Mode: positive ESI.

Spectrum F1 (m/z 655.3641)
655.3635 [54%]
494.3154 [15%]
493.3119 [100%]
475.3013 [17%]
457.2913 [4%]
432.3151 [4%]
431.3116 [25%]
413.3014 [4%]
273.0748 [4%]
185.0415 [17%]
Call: Likely formula C32H56O12 ([M+Na]+, ion C32H56NaO12+). Likely class: Prenol lipids. Observed at 5.0 min.
Peaks: 655.3635 precursor | 493.3119 C26H46NaO7+ | 475.3013 C26H44NaO6+ | 431.3116 C25H44NaO4+ | 413.3014 C25H42NaO3+ | 185.0415 C6H10NaO5+

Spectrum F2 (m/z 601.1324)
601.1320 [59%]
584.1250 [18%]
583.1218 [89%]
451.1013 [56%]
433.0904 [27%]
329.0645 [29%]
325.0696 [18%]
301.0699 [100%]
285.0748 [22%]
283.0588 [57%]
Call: Ion formula C32H25O12+; adduct and structure open. Observed at 5.1 min.
Peaks: 601.1320 precursor | 583.1218 C32H23O11+ (loss of H2O) | 451.1013 C24H19O9+ | 433.0904 C24H17O8+ | 329.0645 C17H13O7+ | 325.0696 C18H13O6+ | 301.0699 C16H13O6+ | 285.0748 C16H13O5+ | 283.0588 C16H11O5+

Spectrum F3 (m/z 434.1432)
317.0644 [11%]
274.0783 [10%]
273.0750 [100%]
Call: Ion formula probably C21H24NO9+. Observed at 4.7 min.
Peaks: 317.0644 C16H13O7+ | 273.0750 C15H13O5+

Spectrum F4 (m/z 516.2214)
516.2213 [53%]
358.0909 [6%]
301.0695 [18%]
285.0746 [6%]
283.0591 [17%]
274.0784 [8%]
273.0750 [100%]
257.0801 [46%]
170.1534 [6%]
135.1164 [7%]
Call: Ion formula C27H34NO9+; adduct and structure open. Observed at 4.9 min.
Peaks: 516.2213 precursor | 358.0909 C18H16NO7+ | 301.0695 C16H13O6+ | 285.0746 C16H13O5+ | 283.0591 C16H11O5+ | 273.0750 C15H13O5+ | 257.0801 C15H13O4+ | 170.1534 C10H20NO+ | 135.1164 C10H15+

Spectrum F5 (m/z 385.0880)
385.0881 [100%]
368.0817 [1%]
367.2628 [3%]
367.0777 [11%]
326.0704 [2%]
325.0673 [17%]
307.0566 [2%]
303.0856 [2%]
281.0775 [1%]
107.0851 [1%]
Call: Likely formula C18H18O8 ([M+Na]+, ion C18H18NaO8+). Observed at 4.9 min.
Peaks: 385.0881 precursor | 367.0777 C18H16NaO7+ (loss of H2O) | 325.0673 C16H14NaO6+ (loss of C2H4O2) | 307.0566 C16H12NaO5+ (loss of C2H6O3) | 303.0856 C16H15O6+ (loss of C2H3NaO2) | 281.0775 C15H14NaO4+ | 107.0851 C8H11+
Structure candidates for C18H18O8 [M+Na]+, most likely first: COc1cc(O)c(Oc2cc(C)cc(O)c2C(=O)O)c(COC(C)=O)c1 (in silico): 11% | something else: 89%

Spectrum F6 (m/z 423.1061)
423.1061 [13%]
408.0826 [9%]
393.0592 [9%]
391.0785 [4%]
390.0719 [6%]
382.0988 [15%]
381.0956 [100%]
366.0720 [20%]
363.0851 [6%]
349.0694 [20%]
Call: Ion formula C23H19O8+; adduct and structure open. Observed at 4.9 min.
Peaks: 423.1061 precursor | 393.0592 C21H13O8+ (loss of C2H6) | 381.0956 C21H17O7+ (loss of C2H2O) | 366.0720 C20H14O7+• | 363.0851 C21H15O6+ (loss of C2H4O2) | 349.0694 C20H13O6+ (loss of C3H6O2)

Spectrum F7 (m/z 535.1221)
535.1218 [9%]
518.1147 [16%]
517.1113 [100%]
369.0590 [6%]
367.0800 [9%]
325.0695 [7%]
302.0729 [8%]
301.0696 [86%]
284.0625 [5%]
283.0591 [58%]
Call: Ion formula C28H23O11+; adduct and structure open. Observed at 4.9 min.
Peaks: 535.1218 precursor | 517.1113 C28H21O10+ (loss of H2O) | 369.0590 C19H13O8+ | 367.0800 C20H15O7+ | 325.0695 C18H13O6+ | 301.0696 C16H13O6+ | 283.0591 C16H11O5+

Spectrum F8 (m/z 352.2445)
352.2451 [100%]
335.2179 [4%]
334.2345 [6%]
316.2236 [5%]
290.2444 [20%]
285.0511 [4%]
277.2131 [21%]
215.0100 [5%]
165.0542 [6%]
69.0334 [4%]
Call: Likely formula C18H35NO4 ([M+Na]+, ion C18H35NNaO4+). Observed at 5.0 min.
Peaks: 352.2451 precursor | 335.2179 C18H32NaO4+ (loss of NH3) | 334.2345 C18H33NNaO3+ (loss of H2O) | 290.2444 C17H33NNaO+ (loss of CH2O3) | 277.2131 C16H30NaO2+ (loss of C2H5NO2) | 69.0334 C4H5O+

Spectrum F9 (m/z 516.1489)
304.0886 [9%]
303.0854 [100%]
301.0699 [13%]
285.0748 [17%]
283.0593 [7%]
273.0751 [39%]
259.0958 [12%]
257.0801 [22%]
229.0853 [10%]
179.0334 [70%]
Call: Likely formula C25H22O11 ([M+NH4]+, ion C25H26NO11+). Observed at 5.0 min.
Peaks: 303.0854 C16H15O6+ | 301.0699 C16H13O6+ | 285.0748 C16H13O5+ | 283.0593 C16H11O5+ | 273.0751 C15H13O5+ | 259.0958 C15H15O4+ | 257.0801 C15H13O4+ | 229.0853 C14H13O3+ | 179.0334 C9H7O4+

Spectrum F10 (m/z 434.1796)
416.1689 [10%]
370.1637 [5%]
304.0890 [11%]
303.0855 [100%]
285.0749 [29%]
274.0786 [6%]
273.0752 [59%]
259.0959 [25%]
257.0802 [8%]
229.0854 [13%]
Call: Ion formula C22H28NO8+; adduct and structure open. Observed at 5.1 min.
Peaks: 416.1689 C22H26NO7+ (loss of H2O) | 370.1637 C21H24NO5+ (loss of CH2O2 + H2O) | 303.0855 C16H15O6+ | 285.0749 C16H13O5+ | 273.0752 C15H13O5+ | 259.0959 C15H15O4+ | 257.0802 C15H13O4+ | 229.0854 C14H13O3+

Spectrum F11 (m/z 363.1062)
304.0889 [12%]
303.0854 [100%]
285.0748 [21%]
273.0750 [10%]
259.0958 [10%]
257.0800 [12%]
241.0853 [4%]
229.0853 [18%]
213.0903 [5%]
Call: Likely formula C18H18O8 ([M+H]+, ion C18H19O8+). Observed at 4.9 min.
Peaks: 303.0854 C16H15O6+ (loss of C2H4O2) | 285.0748 C16H13O5+ (loss of C2H6O3) | 273.0750 C15H13O5+ (loss of C3H6O3) | 259.0958 C15H15O4+ | 257.0800 C15H13O4+ | 241.0853 C15H13O3+ | 229.0853 C14H13O3+ | 213.0903 C14H13O2+
Structure candidates for C18H18O8 [M+H]+, most likely first: COc1cc(O)c(Oc2cc(C)cc(O)c2C(=O)O)c(COC(C)=O)c1 (in silico): 9% | COc1cc(O)c(Oc2cc(C)cc(OC(C)=O)c2C(=O)O)c(CO)c1 (in silico): 5% | something else: 86%

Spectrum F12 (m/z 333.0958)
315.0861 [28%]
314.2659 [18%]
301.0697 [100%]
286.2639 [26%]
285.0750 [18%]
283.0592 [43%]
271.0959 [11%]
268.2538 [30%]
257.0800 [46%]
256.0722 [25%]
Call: Likely formula C17H16O7 ([M+H]+, ion C17H17O7+). Observed at 5.0 min.
Peaks: 315.0861 C17H15O6+ (loss of H2O) | 301.0697 C16H13O6+ (loss of CH4O) | 285.0750 C16H13O5+ (loss of CH4O2) | 283.0592 C16H11O5+ (loss of CH6O2) | 271.0959 C16H15O4+ (loss of CH2O3) | 257.0800 C15H13O4+ (loss of C2H4O3) | 256.0722 C15H12O4+•

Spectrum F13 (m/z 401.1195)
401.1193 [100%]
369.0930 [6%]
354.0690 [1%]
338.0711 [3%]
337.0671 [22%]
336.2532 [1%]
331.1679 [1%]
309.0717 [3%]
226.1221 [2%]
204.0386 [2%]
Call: Ion formula C19H22NaO8+; adduct and structure open. Observed at 5.3 min.
Peaks: 401.1193 precursor | 369.0930 C18H18NaO7+ (loss of CH4O) | 309.0717 C16H14NaO5+ (loss of C3H8O3)

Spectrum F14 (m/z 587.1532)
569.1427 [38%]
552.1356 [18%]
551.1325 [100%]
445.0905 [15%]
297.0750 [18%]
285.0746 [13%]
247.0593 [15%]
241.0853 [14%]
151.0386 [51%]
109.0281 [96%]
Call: Ion formula C32H27O11+; adduct and structure open. Observed at 5.0 min.
Peaks: 569.1427 C32H25O10+ (loss of H2O) | 551.1325 C32H23O9+ (loss of 2 H2O) | 445.0905 C25H17O8+ | 297.0750 C17H13O5+ | 285.0746 C16H13O5+ | 247.0593 C13H11O5+ | 241.0853 C15H13O3+ | 151.0386 C8H7O3+ | 109.0281 C6H5O2+

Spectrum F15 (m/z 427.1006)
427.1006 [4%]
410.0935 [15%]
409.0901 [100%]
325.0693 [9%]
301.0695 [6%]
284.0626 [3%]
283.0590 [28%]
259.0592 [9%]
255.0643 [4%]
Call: Likely formula C22H18O9 ([M+H]+, ion C22H19O9+). Observed at 4.8 min.
Peaks: 427.1006 precursor | 409.0901 C22H17O8+ (loss of H2O) | 325.0693 C18H13O6+ | 301.0695 C16H13O6+ | 283.0590 C16H11O5+ | 259.0592 C14H11O5+

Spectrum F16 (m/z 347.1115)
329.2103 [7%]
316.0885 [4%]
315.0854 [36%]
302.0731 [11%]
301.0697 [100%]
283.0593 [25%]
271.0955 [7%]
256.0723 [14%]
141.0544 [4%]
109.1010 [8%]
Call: Likely formula C18H18O7 ([M+H]+, ion C18H19O7+). Likely class: Benzene and substituted derivatives. Observed at 5.3 min.
Peaks: 315.0854 C17H15O6+ (loss of CH4O) | 301.0697 C16H13O6+ (loss of C2H6O) | 283.0593 C16H11O5+ (loss of C2H8O2) | 271.0955 C16H15O4+ (loss of C2H4O3) | 256.0723 C15H12O4+• | 109.1010 C8H13+

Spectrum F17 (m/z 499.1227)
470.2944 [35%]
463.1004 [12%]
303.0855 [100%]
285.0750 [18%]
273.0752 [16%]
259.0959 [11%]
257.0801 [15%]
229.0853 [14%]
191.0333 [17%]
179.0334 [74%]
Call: Ion formula C25H23O11+; adduct and structure open. Observed at 5.0 min.
Peaks: 463.1004 C25H19O9+ (loss of 2 H2O) | 303.0855 C16H15O6+ | 285.0750 C16H13O5+ | 273.0752 C15H13O5+ | 259.0959 C15H15O4+ | 257.0801 C15H13O4+ | 229.0853 C14H13O3+ | 191.0333 C10H7O4+ | 179.0334 C9H7O4+

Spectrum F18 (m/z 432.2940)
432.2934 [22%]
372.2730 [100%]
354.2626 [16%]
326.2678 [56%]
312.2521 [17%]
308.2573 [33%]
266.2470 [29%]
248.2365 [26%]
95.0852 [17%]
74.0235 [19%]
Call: Likely formula C22H41NO7 ([M+H]+, ion C22H42NO7+). Observed at 5.0 min.
Peaks: 432.2934 precursor | 372.2730 C20H38NO5+ (loss of C2H4O2) | 354.2626 C20H36NO4+ (loss of C2H6O3) | 326.2678 C19H36NO3+ | 312.2521 C18H34NO3+ | 308.2573 C19H34NO2+ | 266.2470 C17H32NO+ | 248.2365 C17H30N+ | 95.0852 C7H11+ | 74.0235 C2H4NO2+

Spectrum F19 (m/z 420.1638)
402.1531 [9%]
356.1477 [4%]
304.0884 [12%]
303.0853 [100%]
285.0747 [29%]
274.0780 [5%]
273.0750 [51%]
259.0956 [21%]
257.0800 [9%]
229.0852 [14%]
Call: Ion formula C21H26NO8+; adduct and structure open. Likely class: Benzene and substituted derivatives. Observed at 4.8 min.
Peaks: 402.1531 C21H24NO7+ (loss of H2O) | 356.1477 C20H22NO5+ (loss of CH2O2 + H2O) | 303.0853 C16H15O6+ | 285.0747 C16H13O5+ | 273.0750 C15H13O5+ | 259.0956 C15H15O4+ | 257.0800 C15H13O4+ | 229.0852 C14H13O3+

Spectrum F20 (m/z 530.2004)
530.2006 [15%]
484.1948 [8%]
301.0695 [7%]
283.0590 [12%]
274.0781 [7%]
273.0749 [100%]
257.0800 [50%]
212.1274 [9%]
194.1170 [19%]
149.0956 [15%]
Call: Ion formula C27H32NO10+; adduct and structure open. Observed at 4.8 min.
Peaks: 530.2006 precursor | 484.1948 C26H30NO8+ (loss of CH2O2) | 301.0695 C16H13O6+ | 283.0590 C16H11O5+ | 273.0749 C15H13O5+ | 257.0800 C15H13O4+ | 212.1274 C11H18NO3+ | 194.1170 C11H16NO2+ | 149.0956 C10H13O+

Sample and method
Organism: Alternaria
Instrument: Q Exactive
Material: fungal culture extract
Method: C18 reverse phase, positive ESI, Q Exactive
Extract: ethyl acetate
Time: 3 weeks
Project: Chemical and Genetic Fungal Diversity
Accession: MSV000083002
